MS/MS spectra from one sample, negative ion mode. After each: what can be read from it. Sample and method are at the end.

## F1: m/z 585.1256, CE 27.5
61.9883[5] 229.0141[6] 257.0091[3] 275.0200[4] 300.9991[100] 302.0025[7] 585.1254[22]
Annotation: No confident match or formula.

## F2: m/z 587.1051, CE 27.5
117.0347[5](C8H5O-) 119.0502[4] 125.0246[5](C6H5O3-) 133.0296[7](C8H5O2-) 145.0296[14](C9H5O2-) 147.0453[5](C9H7O2-) 161.0247[18](C9H5O3-) 163.0403[7](C9H7O3-) 169.0142[5](C7H5O5-) 173.0245[12] 175.0402[3] 177.0190[4] 179.0354[4] 189.0196[23] 190.0273[9] 191.0351[29](C10H7O4-) 201.0194[10] 205.0142[5] 217.0143[42] 218.0214[4] 219.0297[6](C11H7O5-) 229.0141[9] 235.0250[4] 245.0092[44] 246.0148[4] 247.0250[13](C12H7O6-) 273.0042[100] 274.0080[6] 298.9825[5] 487.1246[15](C24H23O11-) 515.1197[22](C25H23O12-) 525.1063[5](C26H21O12-) 541.0960[5] 543.1152[57](C26H23O13-) 544.1178[5] 569.0923[4]
Annotation: Likely formula C27H24O15 ([M-H]-, ion C27H23O15-). Estimated probability 0.81.

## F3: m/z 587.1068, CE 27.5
88.9882[8](C2HO4-) 107.0140[10] 121.0297[8](C7H5O2-) 123.0088[3] 125.0246[73](C6H5O3-) 151.0040[5] 169.0144[100](C7H5O5-) 170.0177[4] 209.1181[3] 301.0353[4](C15H9O7-) 302.0392[3] 303.0411[4] 435.0938[12](C20H19O11-) 587.1041[34](C27H23O15- (precursor))
Annotation: Likely formula C27H24O15 ([M-H]-, ion C27H23O15-). Estimated probability 0.97.

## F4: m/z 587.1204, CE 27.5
73.0294[4] 93.0346[8](C6H5O-) 109.0296[12](C6H5O2-) 123.0090[4] 123.0455[10](C7H7O2-) 125.0246[57](C6H5O3-) 133.0297[4](C8H5O2-) 145.0298[15](C9H5O2-) 147.0453[4] 151.0402[7](C8H7O3-) 169.0144[100](C7H5O5-) 177.0194[48](C9H5O4-) 187.0401[4] 189.0195[36] 190.0273[7] 191.0354[7](C10H7O4-) 193.0146[5](C9H5O5-) 203.0352[5](C11H7O4-) 216.0067[7] 217.0143[30] 219.0295[12](C11H7O5-) 219.1392[5] 231.0298[9](C12H7O5-) 241.0503[4] 271.0608[13](C15H11O5-) 283.0607[5](C16H11O5-) 289.0718[5](C15H13O6-) 311.0567[6](C17H11O6-) 323.0561[23](C18H11O6-) 341.0668[69](C18H13O7-) 342.0684[6] 417.0995[9](C24H17O7-) 435.1089[88](C24H19O8-) 436.1119[9] 477.0815[3] 587.1257[15](C31H23O12- (precursor))
Annotation: Likely formula C31H24O12 ([M-H]-, ion C31H23O12-). Estimated probability 0.94.

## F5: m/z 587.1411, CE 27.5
59.0138[5](C2H3O2-) 69.0657[8] 71.0138[3](C3H3O2-) 107.0141[14] 111.0090[5](C5H3O3-) 123.0091[14] 125.0246[44](C6H5O3-) 136.9884[3] 139.0037[7] 140.0117[6](C6H4O4-•) 145.0295[5](C9H5O2-) 151.0038[10] 161.0247[7](C9H5O3-) 168.0070[7](C7H4O5-•) 169.0145[49](C7H5O5-) 173.0242[3] 189.0190[8] 190.0271[4] 191.0350[9](C10H7O4-) 201.0200[3] 217.0142[13] 229.0145[3] 245.0100[13] 247.0248[5](C12H7O6-) 273.0043[34] 298.9843[3] 300.9999[3] 313.0576[3](C13H13O9-) 435.1300[41](C21H23O10-) 436.1325[4] 487.1246[6](C24H23O11-) 515.1176[7] 525.1034[3](C26H21O12-) 543.1147[20](C26H23O13-) 544.1174[3] 587.1411[100](C28H27O14- (precursor))
Annotation: Likely formula C28H28O14 ([M-H]-, ion C28H27O14-). Estimated probability 0.98.
Possible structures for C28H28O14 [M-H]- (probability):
0.09 O=C(OCC1OC(OCCc2ccccc2)C(O)C(O)C1OC(=O)c1cc(O)c(O)c(O)c1)c1cc(O)c(O)c(O)c1 (in silico)
0.06 O=C(OC1C(CO)OC(OCCc2ccccc2)C(O)C1OC(=O)c1cc(O)c(O)c(O)c1)c1cc(O)c(O)c(O)c1 (in silico)
0.03 O=C(OCC1OC(OCCc2ccccc2)C(OC(=O)c2cc(O)c(O)c(O)c2)C(O)C1O)c1cc(O)c(O)c(O)c1 (in silico)
0.82 not listed

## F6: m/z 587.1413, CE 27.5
61.9883[4] 65.0396[4](C5H5-) 71.0139[4](C3H3O2-) 107.0140[8] 107.0503[6](C7H7O-) 109.0296[15](C6H5O2-) 123.0090[7] 125.0246[60](C6H5O3-) 139.0037[3] 151.0042[11] 151.0402[88](C8H7O3-) 163.0400[5](C9H7O3-) 168.0066[3] 169.0144[81](C7H5O5-) 273.0777[9](C15H13O5-) 285.0395[4] 300.9997[5] 303.0516[5](C15H11O7-) 313.0569[53](C13H13O9-) 314.0617[3] 465.1042[12](C21H21O12-) 587.1414[100](C28H27O14- (precursor))
Annotation: Likely formula C28H28O14 ([M-H]-, ion C28H27O14-). Estimated probability 1.00.

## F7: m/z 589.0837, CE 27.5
108.0221[6] 109.0297[12](C6H5O2-) 117.0348[5](C8H5O-) 133.0296[8](C8H5O2-) 145.0297[14](C9H5O2-) 147.0457[5](C9H7O2-) 161.0247[15](C9H5O3-) 163.0402[8](C9H7O3-) 173.0247[14] 175.0407[4] 177.0193[5](C9H5O4-) 189.0196[20] 190.0272[11](C10H6O4-•) 191.0352[34](C10H7O4-) 201.0197[11] 203.0358[4] 205.0141[7] 217.0144[41] 218.0204[7] 219.0297[10](C11H7O5-) 229.0148[7] 235.0247[7](C11H7O6-) 245.0092[45] 247.0249[21](C12H7O6-) 273.0044[100] 274.0085[5] 298.9843[6] 300.9995[4] 489.1050[13](C23H21O12-) 517.0984[18](C24H21O13-) 527.0831[5](C25H19O13-) 543.0784[4] 545.0940[64](C25H21O14-) 546.0956[7] 571.0714[4]
Annotation: The ion is C26H21O16-. Estimated probability 0.99.

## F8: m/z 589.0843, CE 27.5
85.0294[4](C4H5O2-) 95.0143[4](C5H3O2-) 108.0221[9] 109.0298[14](C6H5O2-) 117.0352[7](C8H5O-) 133.0300[9](C8H5O2-) 137.0248[5](C7H5O3-) 145.0297[15](C9H5O2-) 147.0454[6](C9H7O2-) 161.0244[17](C9H5O3-) 163.0406[9](C9H7O3-) 173.0247[12] 175.0405[6](C10H7O3-) 177.0190[4](C9H5O4-) 189.0197[27] 190.0271[8] 191.0352[37](C10H7O4-) 201.0197[13] 217.0143[36] 219.0307[11](C11H7O5-) 229.0153[15] 235.0253[9](C11H7O6-) 242.9941[4] 245.0090[40] 247.0249[26](C12H7O6-) 270.9894[7] 273.0044[100] 298.9835[9] 301.0004[5] 489.1041[15](C23H21O12-) 515.0829[4](C24H19O13-) 517.0994[19](C24H21O13-) 543.0759[7] 545.0942[85](C25H21O14-) 546.1002[7] 571.0752[10](C26H19O15-)
Annotation: The ion is C26H21O16-. Estimated probability 0.99.

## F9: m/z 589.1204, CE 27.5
69.0355[11](C4H5O-) 137.0246[8](C7H5O3-) 145.0294[5](C9H5O2-) 157.0297[4] 163.0039[60] 165.0189[8](C8H5O4-) 173.0244[5] 175.0393[5] 185.0248[9] 189.0195[4] 190.9991[4] 191.0349[4](C10H7O4-) 201.0198[12] 203.0347[12](C11H7O4-) 206.9934[6] 209.0091[5](C9H5O6-) 213.0195[4] 217.0148[5] 229.0142[16] 231.0299[10](C12H7O5-) 245.0093[8] 247.0246[6](C12H7O6-) 257.0094[50] 258.0151[5] 273.0041[5] 275.0199[74](C13H7O7-) 300.9991[100] 302.0028[4] 319.0093[4] 459.0948[13](C22H19O11-) 460.1005[5] 461.1086[4](C22H21O11-) 489.1043[6](C23H21O12-) 545.1313[13](C26H25O13-) 571.1084[17](C27H23O14-) 589.1202[30](C27H25O15- (precursor))
Annotation: Likely formula C27H26O15 ([M-H]-, ion C27H25O15-). Estimated probability 0.94.

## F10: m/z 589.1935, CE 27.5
69.0346[6](C4H5O-) 71.0139[9](C3H3O2-) 85.0295[4](C4H5O2-) 95.0140[5](C5H3O2-) 107.0139[16] 108.0219[7] 109.0298[8](C6H5O2-) 111.0090[4](C5H3O3-) 123.0088[30] 125.0246[63](C6H5O3-) 139.0036[8] 139.1130[7](C9H15O-) 140.0115[4] 151.0038[17] 168.0067[4] 169.0144[67](C7H5O5-) 179.0352[4](C9H7O4-) 183.1027[10](C10H15O3-) 295.0463[7](C13H11O8-) 300.9990[5] 479.1562[100](C23H27O11-) 480.1591[11] 589.1931[52](C29H33O13- (precursor))
Annotation: Best ion formula, uncertain: C29H33O13-. Estimated probability 0.83.

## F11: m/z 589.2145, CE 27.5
59.0139[12](C2H3O2-) 69.0394[5] 71.0139[11](C3H3O2-) 89.0246[12](C3H5O3-) 107.0141[6] 123.0089[12] 125.0246[38](C6H5O3-) 151.0039[8] 169.0144[50](C7H5O5-) 275.0197[4] 300.9998[3] 445.0992[100](C18H21O13-) 446.1030[7]
Annotation: Best ion formula, uncertain: C26H37O15-. Estimated probability 0.82.

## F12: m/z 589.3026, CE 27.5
57.0346[9](C3H5O-) 65.0397[10](C5H5-) 67.0189[5](C4H3O-) 69.0346[10](C4H5O-) 71.0138[7](C3H3O2-) 81.0347[12](C5H5O-) 83.0140[7](C4H3O2-) 83.0505[6](C5H7O-) 93.0348[4](C6H5O-) 95.0504[6](C6H7O-) 107.0504[27](C7H7O-) 109.0298[5](C6H5O2-) 125.0246[100](C6H5O3-) 133.0661[7](C9H9O-) 134.0373[3] 135.0455[4](C8H7O2-) 149.0609[5](C9H9O2-) 151.0402[73](C8H7O3-) 177.0558[38](C10H9O3-) 193.0506[10](C10H9O4-) 205.0511[6](C11H9O4-) 239.2020[3] 365.2331[7](C21H33O5-) 391.2492[4](C23H35O5-) 393.2286[4](C22H33O6-) 419.2440[14](C24H35O6-) 427.2492[3] 437.2542[8](C24H37O7-) 445.2599[10](C26H37O6-) 463.2696[7](C26H39O7-) 545.3135[5](C31H45O8-) 553.2795[4] 571.2888[6] 589.3020[59](C32H45O10- (precursor))
Annotation: Likely formula C32H46O10 ([M-H]-, ion C32H45O10-). Estimated probability 0.99.

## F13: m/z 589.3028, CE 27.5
57.0345[9](C3H5O-) 65.0397[15](C5H5-) 67.0189[7](C4H3O-) 69.0346[11](C4H5O-) 71.0139[10](C3H3O2-) 81.0346[4] 83.0139[9](C4H3O2-) 83.0504[9](C5H7O-) 93.0345[5](C6H5O-) 107.0504[52](C7H7O-) 109.0295[7](C6H5O2-) 109.0660[4](C7H9O-) 125.0246[100](C6H5O3-) 133.0660[9](C9H9O-) 135.0456[4](C8H7O2-) 149.0611[5](C9H9O2-) 151.0402[72](C8H7O3-) 177.0557[43](C10H9O3-) 193.0504[6](C10H9O4-) 205.0508[9](C11H9O4-) 239.2021[5](C15H27O2-) 279.2334[3] 365.2332[13](C21H33O5-) 375.2560[4] 393.2269[6] 419.2445[16](C24H35O6-) 427.2482[4] 437.2547[10](C24H37O7-) 445.2609[8](C26H37O6-) 463.2718[6](C26H39O7-) 545.3125[5](C31H45O8-) 553.2843[4] 571.2922[6](C32H43O9-) 589.3019[100](C32H45O10- (precursor))
Annotation: Likely formula C32H46O10 ([M-H]-, ion C32H45O10-). Estimated probability 0.99.

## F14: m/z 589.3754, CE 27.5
59.0137[13](C2H3O2-) 71.0138[10](C3H3O2-) 73.0293[8](C3H5O2-) 88.0695[4] 89.0246[12](C3H5O3-) 252.0157[3] 415.6713[4] 514.5450[4] 589.3755[100](C34H53O8- (precursor))
Annotation: The ion is C34H53O8-. Estimated probability 0.91.

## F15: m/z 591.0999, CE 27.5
108.0218[7] 109.0296[9](C6H5O2-) 137.0247[12](C7H5O3-) 145.0298[5](C9H5O2-) 147.0454[4](C9H7O2-) 152.0118[4] 163.0039[43] 165.0194[9](C8H5O4-) 173.0248[5] 185.0245[7] 190.9984[5] 191.0356[5](C10H7O4-) 193.0140[5](C9H5O5-) 201.0194[11] 203.0350[10](C11H7O4-) 206.9941[4] 209.0091[7](C9H5O6-) 213.0194[5] 229.0143[16] 231.0299[9](C12H7O5-) 245.0098[7] 247.0258[7](C12H7O6-) 257.0094[39] 258.0145[4] 273.0051[7] 275.0200[67](C13H7O7-) 276.0235[4] 300.9992[100] 302.0028[4] 461.0744[7](C21H17O12-) 463.0894[4] 491.0820[6] 545.0953[7](C25H21O14-) 547.1111[10](C25H23O14-) 573.0899[21](C26H21O15-) 591.0945[23](C26H23O16- (precursor))
Annotation: The ion is C26H23O16-. Estimated probability 0.98.

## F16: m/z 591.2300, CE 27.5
59.0138[11](C2H3O2-) 61.9883[1] 71.0139[29](C3H3O2-) 73.0295[6](C3H5O2-) 83.0142[2](C4H3O2-) 85.0296[9](C4H5O2-) 87.0089[4](C3H3O3-) 89.0245[11](C3H5O3-) 95.0139[2](C5H3O2-) 99.0091[2](C4H3O3-) 101.0245[8](C4H5O3-) 107.0141[3] 113.0247[3](C5H5O3-) 123.0090[7] 125.0247[8](C6H5O3-) 131.0351[13](C5H7O4-) 135.0453[5](C8H7O2-) 139.0042[3] 140.0117[2] 149.0462[2](C5H9O5-) 151.0039[5] 169.0144[8](C7H5O5-) 171.1029[2](C9H15O3-) 179.0354[7](C9H7O4-) 191.0362[1](C10H7O4-) 191.0565[6](C7H11O6-) 201.1133[2](C10H17O4-) 219.0306[2](C11H7O5-) 255.0304[2] 263.0194[2](C12H7O7-) 271.0247[3] 300.0274[7](C15H8O7-•) 301.0363[2](C15H9O7-) 459.1867[1](C21H31O11-) 505.0993[2] 591.2307[100](C26H39O15- (precursor))
Annotation: The ion is C26H39O15-. Estimated probability 0.96.

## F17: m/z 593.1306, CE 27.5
121.0297[100](C7H5O2-) 165.0194[5](C8H5O4-) 209.0457[55](C10H9O5-) 549.1045[6](C28H21O12-) 593.1308[8](C30H25O13- (precursor))
Annotation: Likely formula C30H26O13 ([M-H]-, ion C30H25O13-). Estimated probability 0.93.
Possible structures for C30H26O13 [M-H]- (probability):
0.29 O=C(O)c1ccc(C(=O)OCCOC(=O)c2ccc(C(=O)OCCOC(=O)c3ccc(C(=O)OCCO)cc3)cc2)cc1
0.71 not listed

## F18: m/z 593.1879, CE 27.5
57.0345[10](C3H5O-) 83.0138[6](C4H3O2-) 125.0246[100](C6H5O3-) 151.0039[9] 153.0195[24](C7H5O4-) 169.0142[5](C7H5O5-) 178.9990[5] 300.0275[4] 301.0354[5](C15H9O7-) 441.1918[4] 521.2039[6](C26H33O11-)
Annotation: Likely formula C28H34O14 ([M-H]-, ion C28H33O14-). Estimated probability 0.91.

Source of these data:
Species named by the depositors: Persicaria chinensis
Acquired on: Q Exactive
Study: Reference metabolome of Persicaria chinensis, several tissues, redundant spectra removed
